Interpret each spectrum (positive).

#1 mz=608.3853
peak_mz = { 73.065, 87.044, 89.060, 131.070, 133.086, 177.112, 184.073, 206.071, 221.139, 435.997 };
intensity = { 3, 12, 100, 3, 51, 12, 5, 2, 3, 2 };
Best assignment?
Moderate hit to HO-PEG13-OH, O(CCOCCOCCOCCOCCO)CCOCCOCCOCCOCCOCCOCCOCCO; C26H54O14 as [M+NH4]+. The formula is firmer than the structure. It comes off at 2.5 min.
Assigned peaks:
  73.065 C4H9O+
  87.044 C4H7O2+
  89.060 C4H9O2+
  133.086 C6H13O3+
  177.112 C8H17O4+
  221.139 C10H21O5+

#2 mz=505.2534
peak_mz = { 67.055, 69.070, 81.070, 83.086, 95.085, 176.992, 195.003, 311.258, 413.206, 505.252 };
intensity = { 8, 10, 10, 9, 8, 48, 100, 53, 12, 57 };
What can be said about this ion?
Lipid LPG 16:1 (C22H43O9P, [M+Na]+); chains and positions are not fixed. It comes off at 2.5 min.
Assigned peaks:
  67.055 C5H7+
  69.070 C5H9+
  81.070 C6H9+
  83.086 C6H11+
  95.085 C7H11+
  176.992 C3H7NaO5P+
  195.003 C3H9NaO6P+
  311.258 C19H35O3+ (C3H8NaO6P lost)
  413.206 C19H35NaO6P+ (C3H8O3 lost)
  505.252 precursor

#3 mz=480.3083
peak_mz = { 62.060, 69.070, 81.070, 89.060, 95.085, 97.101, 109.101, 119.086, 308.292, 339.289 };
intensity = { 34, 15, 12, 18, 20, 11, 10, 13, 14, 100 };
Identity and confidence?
Lipid: LPE 18:1 (C23H46NO7P, [M+H]+). It comes off at 2.5 min.
Assigned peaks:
  62.060 C2H8NO+
  69.070 C5H9+
  81.070 C6H9+
  89.060 C4H9O2+
  95.085 C7H11+
  97.101 C7H13+
  109.101 C8H13+
  119.086 C9H11+
  339.289 C21H39O3+ (C2H8NO4P lost)

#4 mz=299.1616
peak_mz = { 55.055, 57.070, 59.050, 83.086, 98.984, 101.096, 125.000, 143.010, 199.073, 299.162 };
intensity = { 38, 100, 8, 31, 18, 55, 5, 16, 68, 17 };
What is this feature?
[M+H]+, C12H27O6P, CCCCOCCOP(=O)(O)OCCOCCCC, Bis(2-butoxyethyl) hydrogen phosphate [level 2]. It comes off at 2.6 min.
Assigned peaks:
  55.055 C4H7+
  57.070 C4H9+
  59.050 C3H7O+
  83.086 C6H11+
  98.984 H4O4P+
  101.096 C6H13O+ (C6H15O5P lost)
  143.010 C2H8O5P+ (C10H20O lost)
  199.073 C6H16O5P+ (C6H12O lost)
  299.162 precursor

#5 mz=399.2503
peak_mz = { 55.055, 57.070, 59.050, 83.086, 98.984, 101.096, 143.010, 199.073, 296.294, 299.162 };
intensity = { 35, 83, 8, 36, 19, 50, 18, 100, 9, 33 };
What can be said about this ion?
[M+H]+ of C18H39O7P: Tri(butoxyethyl)phosphate, CCCCOCCOP(=O)(OCCOCCCC)OCCOCCCC. It comes off at 2.6 min.
Chance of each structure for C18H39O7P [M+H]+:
  Tri(butoxyethyl)phosphate, CCCCOCCOP(=O)(OCCOCCCC)OCCOCCCC: 0.97
  other: 0.03
Assigned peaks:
  55.055 C4H7+
  57.070 C4H9+
  59.050 C3H7O+
  83.086 C6H11+
  98.984 H4O4P+
  101.096 C6H13O+
  143.010 C2H8O5P+
  199.073 C6H16O5P+
  299.162 C12H28O6P+ (C6H12O lost)

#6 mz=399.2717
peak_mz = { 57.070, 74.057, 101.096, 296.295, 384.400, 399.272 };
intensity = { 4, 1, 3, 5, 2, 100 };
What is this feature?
Not annotated. It comes off at 2.7 min.

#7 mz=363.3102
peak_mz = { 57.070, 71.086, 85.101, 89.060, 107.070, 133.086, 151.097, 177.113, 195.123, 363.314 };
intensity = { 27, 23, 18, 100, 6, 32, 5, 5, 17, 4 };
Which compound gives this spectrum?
[M+H]+, C20H42O5, CCCCCCCCCCCCOCCOCCOCCOCCO, 3,6,9,12-Tetraoxatetracosan-1-ol [level 2] Chain, branch and double-bond positions are not determined. It comes off at 2.7 min.
Assigned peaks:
  57.070 C4H9+
  71.086 C5H11+
  85.101 C6H13+
  107.070 C4H11O3+
  151.097 C6H15O4+
  195.123 C8H19O5+ (C12H24 lost)
  363.314 precursor

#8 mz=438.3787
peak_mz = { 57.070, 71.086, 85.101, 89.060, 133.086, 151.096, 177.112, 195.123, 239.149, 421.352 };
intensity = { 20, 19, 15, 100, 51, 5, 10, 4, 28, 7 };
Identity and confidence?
Ion C23H52NO6+, likely [M+NH4]+ of C23H48O6; structure open. It comes off at 2.8 min.
Chance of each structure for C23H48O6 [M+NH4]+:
  2-[2-[2-[2-(2-tridecoxyethoxy)ethoxy]ethoxy]ethoxy]ethanol, CCCCCCCCCCCCCOCCOCCOCCOCCOCCO: 0.30
  other: 0.70
Assigned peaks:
  57.070 C4H9+
  71.086 C5H11+
  85.101 C6H13+
  151.096 C6H15O4+
  195.123 C8H19O5+
  239.149 C10H23O6+ (C13H29N lost)
  421.352 C23H49O6+ (NH3 lost)

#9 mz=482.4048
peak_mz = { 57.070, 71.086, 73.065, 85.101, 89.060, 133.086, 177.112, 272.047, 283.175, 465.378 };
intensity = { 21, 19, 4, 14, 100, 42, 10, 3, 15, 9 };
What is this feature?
Ion C25H56NO7+, likely [M+NH4]+ of C25H52O7; structure open. Likely class: Organooxygen compounds. It comes off at 2.8 min.
Chance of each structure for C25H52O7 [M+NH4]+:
  CCCCCCCCCCCCCOCCOCCOCCOCCOCCOCCO: 0.30
  CC(C)CCCCCCCCCCOCCOCCOCCOCCOCCOCCO: 0.11
  other: 0.59
Assigned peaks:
  57.070 C4H9+
  71.086 C5H11+
  85.101 C6H13+
  283.175 C12H27O7+ (C13H29N lost)
  465.378 C25H53O7+ (NH3 lost)

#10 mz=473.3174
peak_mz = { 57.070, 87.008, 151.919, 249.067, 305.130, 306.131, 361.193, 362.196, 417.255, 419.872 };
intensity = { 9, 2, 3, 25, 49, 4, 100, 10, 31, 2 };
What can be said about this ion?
Ion C29H46O3P+, likely [M+H]+ of C29H45O3P; structure open. It comes off at 3.0 min.
Chance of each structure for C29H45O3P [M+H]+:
  CC(C)(C)c1ccc(OP(C)(=O)Oc2ccc(C(C)(C)C)cc2C(C)(C)C)c(C(C)(C)C)c1: 0.25
  bis(2,4-ditert-butylphenyl) methyl phosphite, COP(Oc1ccc(C(C)(C)C)cc1C(C)(C)C)Oc1ccc(C(C)(C)C)cc1C(C)(C)C: 0.14
  Cc1cc(C(C)(C)C)c(OP(O)Oc2ccc(C(C)(C)C)cc2C(C)(C)C)c(C(C)(C)C)c1: 0.11
  other: 0.50
Assigned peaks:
  57.070 C4H9+
  249.067 C13H14O3P+
  305.130 C17H22O3P+ (C12H24 lost)
  361.193 C21H30O3P+ (C8H16 lost)
  417.255 C25H38O3P+ (C4H8 lost)

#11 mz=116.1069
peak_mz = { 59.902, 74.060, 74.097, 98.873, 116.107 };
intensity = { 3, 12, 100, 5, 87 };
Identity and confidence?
The ion is C6H14NO+. It comes off at 3.9 min.
Assigned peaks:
  74.060 C3H8NO+ (C3H6 lost)
  74.097 C4H12N+ (C2H2O lost)
  116.107 precursor

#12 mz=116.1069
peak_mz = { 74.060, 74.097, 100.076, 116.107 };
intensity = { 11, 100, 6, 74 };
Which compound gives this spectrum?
The ion is C6H14NO+. It comes off at 4.4 min.
Assigned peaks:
  74.060 C3H8NO+ (C3H6 lost)
  74.097 C4H12N+ (C2H2O lost)
  100.076 C5H10NO+ (CH4 lost)
  116.107 precursor

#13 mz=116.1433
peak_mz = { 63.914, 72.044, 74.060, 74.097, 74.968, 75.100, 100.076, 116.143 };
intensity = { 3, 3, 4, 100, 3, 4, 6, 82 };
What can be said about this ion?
Ion C7H18N+, likely [M+H]+ of C7H17N; structure open. It comes off at 5.1 min.
Assigned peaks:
  74.097 C4H12N+ (C3H6 lost)
  116.143 precursor

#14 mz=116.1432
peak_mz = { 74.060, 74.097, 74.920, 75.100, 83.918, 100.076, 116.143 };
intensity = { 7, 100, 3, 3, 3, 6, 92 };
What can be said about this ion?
Ion C7H18N+, likely [M+H]+ of C7H17N; structure open. It comes off at 5.6 min.
Assigned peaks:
  74.097 C4H12N+ (C3H6 lost)
  116.143 precursor

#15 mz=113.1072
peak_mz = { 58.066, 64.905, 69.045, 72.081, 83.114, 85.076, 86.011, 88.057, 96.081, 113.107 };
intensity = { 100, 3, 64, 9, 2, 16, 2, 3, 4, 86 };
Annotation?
Ion C6H13N2+, likely [M+H]+ of C6H12N2; structure open. Likely class: Organonitrogen compounds. It comes off at 5.7 min.
Chance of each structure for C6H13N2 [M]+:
  cyanomethyl-ethyl-dimethylazanium, CC[N+](C)(C)CC#N: 0.15
  other: 0.85
Assigned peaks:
  58.066 C3H8N+ (C3H5N lost)
  69.045 C3H5N2+ (C3H8 lost)
  72.081 C4H10N+ (C2H3N lost)
  85.076 C4H9N2+ (C2H4 lost)
  113.107 precursor

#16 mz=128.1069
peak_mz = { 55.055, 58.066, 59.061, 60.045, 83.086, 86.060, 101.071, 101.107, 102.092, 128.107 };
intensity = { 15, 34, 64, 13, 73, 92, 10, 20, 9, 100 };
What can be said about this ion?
The ion is C7H14NO+. It comes off at 5.8 min.
Assigned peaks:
  55.055 C4H7+ (C3H7NO lost)
  58.066 C3H8N+ (C4H6O lost)
  60.045 C2H6NO+ (C5H8 lost)
  83.086 C6H11+ (CH3NO lost)
  86.060 C4H8NO+ (C3H6 lost)
  102.092 C5H12NO+ (C2H2 lost)
  128.107 precursor

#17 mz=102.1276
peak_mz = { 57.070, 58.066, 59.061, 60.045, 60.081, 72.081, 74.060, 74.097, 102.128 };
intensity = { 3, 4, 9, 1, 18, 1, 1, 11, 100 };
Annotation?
The ion is C6H16N+. It comes off at 5.8 min.
Assigned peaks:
  57.070 C4H9+ (C2H7N lost)
  58.066 C3H8N+ (C3H8 lost)
  60.081 C3H10N+ (C3H6 lost)
  72.081 C4H10N+ (C2H6 lost)
  74.097 C4H12N+ (C2H4 lost)
  102.128 precursor

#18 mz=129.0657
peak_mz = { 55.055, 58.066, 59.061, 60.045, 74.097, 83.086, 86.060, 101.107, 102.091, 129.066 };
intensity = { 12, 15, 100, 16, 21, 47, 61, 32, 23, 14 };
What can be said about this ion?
The ion is C5H9N2O2+. It comes off at 5.8 min.
Assigned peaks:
  55.055 C4H7+ (CH2N2O2 lost)
  58.066 C3H8N+ (C2HNO2 lost)
  59.061 C2H7N2+ (C3H2O2 lost)
  60.045 C2H6NO+ (C3H3NO lost)
  86.060 C4H8NO+ (HNCO lost)
  129.066 precursor

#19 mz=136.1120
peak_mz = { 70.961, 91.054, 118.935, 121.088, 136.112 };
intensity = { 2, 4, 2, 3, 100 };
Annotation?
The ion is C9H14N+. It comes off at 5.8 min.
Assigned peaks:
  91.054 C7H7+ (C2H7N lost)
  121.088 C8H11N+•
  136.112 precursor

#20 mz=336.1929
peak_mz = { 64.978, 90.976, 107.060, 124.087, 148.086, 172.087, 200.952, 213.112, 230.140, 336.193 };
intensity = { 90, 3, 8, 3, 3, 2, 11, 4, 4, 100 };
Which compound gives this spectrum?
Not annotated. It comes off at 5.8 min.

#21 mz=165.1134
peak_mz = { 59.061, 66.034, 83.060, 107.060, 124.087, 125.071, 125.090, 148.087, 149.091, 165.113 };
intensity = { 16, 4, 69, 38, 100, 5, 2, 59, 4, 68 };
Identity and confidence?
The ion is C8H13N4+. It comes off at 5.8 min.
Assigned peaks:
  59.061 C2H7N2+ (C6H6N2 lost)
  66.034 C4H4N+ (C4H9N3 lost)
  83.060 C4H7N2+ (C4H6N2 lost)
  107.060 C6H7N2+ (C2H6N2 lost)
  124.087 C6H10N3+ (C2H3N lost)
  148.087 C8H10N3+ (NH3 lost)
  165.113 precursor

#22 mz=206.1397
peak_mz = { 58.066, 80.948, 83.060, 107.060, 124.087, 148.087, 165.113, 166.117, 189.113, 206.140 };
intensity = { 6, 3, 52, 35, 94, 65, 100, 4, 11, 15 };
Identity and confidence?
The ion is C10H16N5+. It comes off at 5.9 min.
Assigned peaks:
  58.066 C3H8N+ (C7H8N4 lost)
  83.060 C4H7N2+ (C6H9N3 lost)
  107.060 C6H7N2+ (C4H9N3 lost)
  124.087 C6H10N3+ (C4H6N2 lost)
  148.087 C8H10N3+ (C2H6N2 lost)
  165.113 C8H13N4+ (C2H3N lost)
  189.113 C10H13N4+ (NH3 lost)
  206.140 precursor

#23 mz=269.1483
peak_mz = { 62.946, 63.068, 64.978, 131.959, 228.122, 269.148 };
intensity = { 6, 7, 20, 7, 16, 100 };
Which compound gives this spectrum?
Unknown. It comes off at 5.9 min.

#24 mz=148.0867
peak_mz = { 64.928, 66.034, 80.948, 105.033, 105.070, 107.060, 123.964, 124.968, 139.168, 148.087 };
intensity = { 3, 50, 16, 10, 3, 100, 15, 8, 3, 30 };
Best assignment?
The ion is C8H10N3+. It comes off at 5.9 min.
Assigned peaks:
  66.034 C4H4N+ (C4H6N2 lost)
  107.060 C6H7N2+ (C2H3N lost)
  148.087 precursor

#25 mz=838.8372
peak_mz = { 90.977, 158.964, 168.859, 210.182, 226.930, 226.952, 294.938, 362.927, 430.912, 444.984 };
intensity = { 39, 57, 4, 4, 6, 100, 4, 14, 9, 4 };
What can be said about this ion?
Unknown. It comes off at 5.9 min.

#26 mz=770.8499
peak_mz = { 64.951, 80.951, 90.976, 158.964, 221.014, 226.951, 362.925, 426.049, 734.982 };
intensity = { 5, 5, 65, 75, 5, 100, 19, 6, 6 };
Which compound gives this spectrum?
Not annotated. It comes off at 5.9 min.

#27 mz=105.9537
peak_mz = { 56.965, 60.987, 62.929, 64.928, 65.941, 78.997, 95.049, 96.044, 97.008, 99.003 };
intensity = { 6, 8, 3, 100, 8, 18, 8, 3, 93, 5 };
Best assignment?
No annotation. It comes off at 6.3 min.

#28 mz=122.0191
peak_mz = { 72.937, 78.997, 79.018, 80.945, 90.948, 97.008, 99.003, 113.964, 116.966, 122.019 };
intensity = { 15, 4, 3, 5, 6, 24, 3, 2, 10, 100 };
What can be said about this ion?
Unassigned. It comes off at 7.9 min.

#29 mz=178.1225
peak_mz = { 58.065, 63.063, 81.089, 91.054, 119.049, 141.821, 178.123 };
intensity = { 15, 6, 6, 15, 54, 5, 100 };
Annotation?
The ion is C11H16NO+. It comes off at 9.8 min.
Chance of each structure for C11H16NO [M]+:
  (3-formylphenyl)methyl-trimethylazanium, C[N+](C)(C)Cc1cccc(C=O)c1: 0.17
  (2-formylphenyl)methyl-trimethylazanium, C[N+](C)(C)Cc1ccccc1C=O: 0.17
  trimethyl(phenacyl)azanium, C[N+](C)(C)CC(=O)c1ccccc1: 0.16
  (4-formylphenyl)methyl-trimethylazanium, C[N+](C)(C)Cc1ccc(C=O)cc1: 0.04
  other: 0.46
Assigned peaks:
  58.065 C3H8N+ (C8H8O lost)
  91.054 C7H7+ (C4H9NO lost)
  119.049 C8H7O+ (C3H9N lost)
  178.123 precursor

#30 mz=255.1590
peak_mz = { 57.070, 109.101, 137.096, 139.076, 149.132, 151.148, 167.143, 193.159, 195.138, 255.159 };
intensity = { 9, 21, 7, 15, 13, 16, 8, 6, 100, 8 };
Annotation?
Ion C14H23O4+, likely [M+H]+ of C14H22O4; structure open. It comes off at 10.3 min.
Assigned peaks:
  57.070 C4H9+ (C10H14O4 lost)
  109.101 C8H13+ (C6H10O4 lost)
  137.096 C9H13O+ (C5H10O3 lost)
  139.076 C8H11O2+ (C6H12O2 lost)
  149.132 C11H17+ (C3H6O4 lost)
  151.148 C11H19+ (C3H4O4 lost)
  167.143 C11H19O+ (C3H4O3 lost)
  193.159 C13H21O+ (CH2O3 lost)
  195.138 C12H19O2+ (C2H4O2 lost)
  255.159 precursor

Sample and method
Source given for the study: environmental samples
Acquired on: Q Exactive
Method: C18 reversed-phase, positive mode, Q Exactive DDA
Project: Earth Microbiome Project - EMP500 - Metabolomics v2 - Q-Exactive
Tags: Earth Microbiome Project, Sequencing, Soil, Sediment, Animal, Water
